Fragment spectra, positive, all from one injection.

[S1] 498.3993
strong (>30%): 498.3996 [C25H56NO8+ precursor]
medium (5-30%): 133.0866 [C6H13O3+] 327.1993 [C14H31O8+] 481.3735 [C25H53O8+ (NH3 lost)]
weak (<5%): 89.0610 177.1106 184.0764 185.0730 185.0910 186.0748 [C8H12NO4+] 221.1403 229.2166 [C14H29O2+] 273.2428 283.1625 283.1837 313.2816 337.1220 372.9576 372.9838 385.0114 437.3468 457.3218 481.3094 496.7952
-> Ion C25H56NO8+, likely [M+NH4]+ of C25H52O8; structure open. (p = 0.94). Elutes at 1.3 min.
Possible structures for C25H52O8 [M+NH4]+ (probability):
CCCCCCCCCCCOCCOCCOCCOCCOCCOCCOCCO (0.30)
CCCCCCCCCC(C)OCCOCCOCCOCCOCCOCCOCCO (in silico) (0.06)
not listed (0.64)

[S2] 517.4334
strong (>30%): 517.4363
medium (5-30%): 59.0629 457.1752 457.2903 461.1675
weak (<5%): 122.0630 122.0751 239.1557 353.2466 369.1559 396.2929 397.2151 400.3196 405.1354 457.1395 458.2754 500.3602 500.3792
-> Not annotated. Elutes at 2.2 min.

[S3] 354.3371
strong (>30%): 337.3101 [C22H41O2+ (NH3 lost)] 354.3345 [C22H44NO2+ precursor]
medium (5-30%): 309.3161 [C21H41O+ (CH3NO lost)] 319.2991 [C22H39O+ (H2O + NH3 lost)] 336.3265 [C22H42NO+ (H2O lost)]
weak (<5%): 69.0722 83.0860 [C6H11+] 95.0855 [C7H11+] 97.1019 [C7H13+] 103.0768 109.1020 [C8H13+] 111.1197 121.1028 123.1178 135.1166 [C10H15+] 137.1277 149.1306 155.1426 [C10H19O+] 161.1319 [C12H17+] 179.1420 [C12H19O+] 183.1679 193.1513 203.1762 212.1969 221.1902 301.2845 312.2893 [C19H38NO2+ (C3H6 lost)] 336.2824
-> Ion formula C22H44NO2+; adduct and structure open. (p = 1.00). Elutes at 2.5 min.

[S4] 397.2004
strong (>30%): 119.0850 [C9H11+] 397.2006 [C24H29O5+ precursor]
medium (5-30%): 380.3037
weak (<5%): 117.0668 133.0636 [C9H9O+] 135.0794 199.1068 263.1350
-> Ion formula C24H29O5+; adduct and structure open. (p = 0.96). Elutes at 0.6 min.
Possible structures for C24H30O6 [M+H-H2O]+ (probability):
Dimethyldibenzylidene sorbitol, Cc1ccc(C2OC3COC(c4ccc(C)c(C)c4)OC3C(C(O)CO)O2)cc1C (0.21)
Cc1ccc(C)c(C2OC3COC(c4cc(C)ccc4C)OC3C(C(O)CO)O2)c1 (0.07)
not listed (0.72)

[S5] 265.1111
strong (>30%): 122.0710 [C6H8N3+] 144.0473 [C6H10NOS+] 166.9496 265.1109 [C12H17N4OS+ precursor]
medium (5-30%): 81.0455 [C4H5N2+] 207.0129
-> Ion formula C12H17N4OS+; adduct and structure open. Class: Diazines. (p = 1.00). Elutes at 0.4 min.

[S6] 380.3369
strong (>30%): 195.1219 [C8H19O5+] 363.3081 [C20H43O5+ (NH3 lost)] 380.3358 [C20H46NO5+ precursor]
medium (5-30%): 89.0614 102.1276 133.0857 177.1111 251.0467
weak (<5%): 363.1737
-> Ion formula C20H46NO5+; adduct and structure open. Class: Organooxygen compounds. (p = 0.99). Elutes at 1.9 min.

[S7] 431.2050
strong (>30%): 133.0644 [C9H9O+] 297.1321 [C15H21O6+] 431.2080 [C24H31O7+ precursor]
medium (5-30%): 279.1234 [C15H19O5+] 415.2075
weak (<5%): 105.0709 119.0861 [C9H11+] 151.0758 [C9H11O2+]
-> Ion C24H31O7+, likely [M+H]+ of C24H30O7; structure open. (p = 0.97). Elutes at 0.6 min.

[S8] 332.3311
strong (>30%): 117.0700 [C9H9+] 332.3311 [C23H42N+ precursor]
medium (5-30%): 91.0550 [C7H7+] 240.2682 [C16H34N+ (C7H8 lost)] 315.1747
weak (<5%): 58.0675 115.0536 195.1187
-> [M]+ of C23H42N: Benzyl-dimethyl-tetradecylammonium, CCCCCCCCCCCCCC[N+](C)(C)Cc1ccccc1, or an isomer much like it. Class: Benzene and substituted derivatives. (p = 0.91). Elutes at 1.5 min.
Possible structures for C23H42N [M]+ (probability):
Benzyl-dimethyl-tetradecylammonium, CCCCCCCCCCCCCC[N+](C)(C)Cc1ccccc1 (0.91)
not listed (0.09)

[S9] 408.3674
strong (>30%): 149.0237 195.1224 [C8H19O5+] 391.3390 [C22H47O5+ (NH3 lost)] 408.3682 [C22H50NO5+ precursor]
medium (5-30%): 89.0603 133.0855 177.1117 251.0427 391.2875
weak (<5%): 151.0942 167.0329 279.1584
-> Ion C22H50NO5+, likely [M+NH4]+ of C22H46O5; structure open. Class: Organooxygen compounds. (p = 0.95). Elutes at 2.5 min.
Possible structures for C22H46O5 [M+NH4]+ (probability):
2-[2-[2-(2-tetradecoxyethoxy)ethoxy]ethoxy]ethanol, CCCCCCCCCCCCCCOCCOCCOCCOCCO (0.50)
not listed (0.50)

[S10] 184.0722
strong (>30%): 184.0724 [C5H15NO4P+ precursor]
medium (5-30%): 82.9985 86.0964 [C5H12N+ (H3PO4 lost)] 98.9834 [H4O4P+ (C5H11N lost)] 101.0080 124.0245 125.0002 [C2H6O4P+ (C3H9N lost)]
weak (<5%): 59.0645 60.0843 71.0751 80.9740 [H2O3P+] 84.0825 96.0439 101.1081 138.0983 139.0786 142.0631 [C3H13NO3P+ (C2H2O lost)] 142.1060 143.0177 143.0552 166.0582
-> Ion formula C5H15NO4P+; adduct and structure open. May be an in-source fragment. (p = 0.97). Elutes at 1.5 min.

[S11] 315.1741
strong (>30%): 117.0700 [C9H9+] 315.1744 [C23H23O+ precursor]
medium (5-30%): 91.0549 [C7H7+] 115.0531 [C9H7+]
weak (<5%): 195.1176
-> Best ion formula, uncertain: C23H23O+. (p = 0.78). Elutes at 1.5 min.

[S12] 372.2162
strong (>30%): 133.0638 [C9H9O+] 159.1161 [C12H15+] 355.1912 [C22H27O4+ (NH3 lost)] 372.2157 [C22H30NO4+ precursor]
medium (5-30%): 119.0857 [C9H11+] 144.0918 205.1196 309.1814 355.1037
weak (<5%): 131.0853 [C10H11+]
-> Ion C22H30NO4+, likely [M+NH4]+ of C22H26O4; structure open. (p = 0.94). Elutes at 1.6 min.

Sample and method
Organism: Homo sapiens
Study design: Lipidomics of HuH-7_Lok liver cells with stable overexpression of NAFLD-associated genes (TM6SF2 wild type and E167K variant) or antisense knockdown, grown in delipidated serum medium and loaded with oleic acid. The design compares variant and wild-type overexpression with vector controls, and knockdown with scrambled controls.
Run details: method: positive mode QTOF; genotype: LOC antisense knockdown; strain: HuH-7_Lok; medium: delipidated serum DMEM; time: 24 hours; dose: 200 uM; treatment: BSA-oleic acid; material: cells
Title: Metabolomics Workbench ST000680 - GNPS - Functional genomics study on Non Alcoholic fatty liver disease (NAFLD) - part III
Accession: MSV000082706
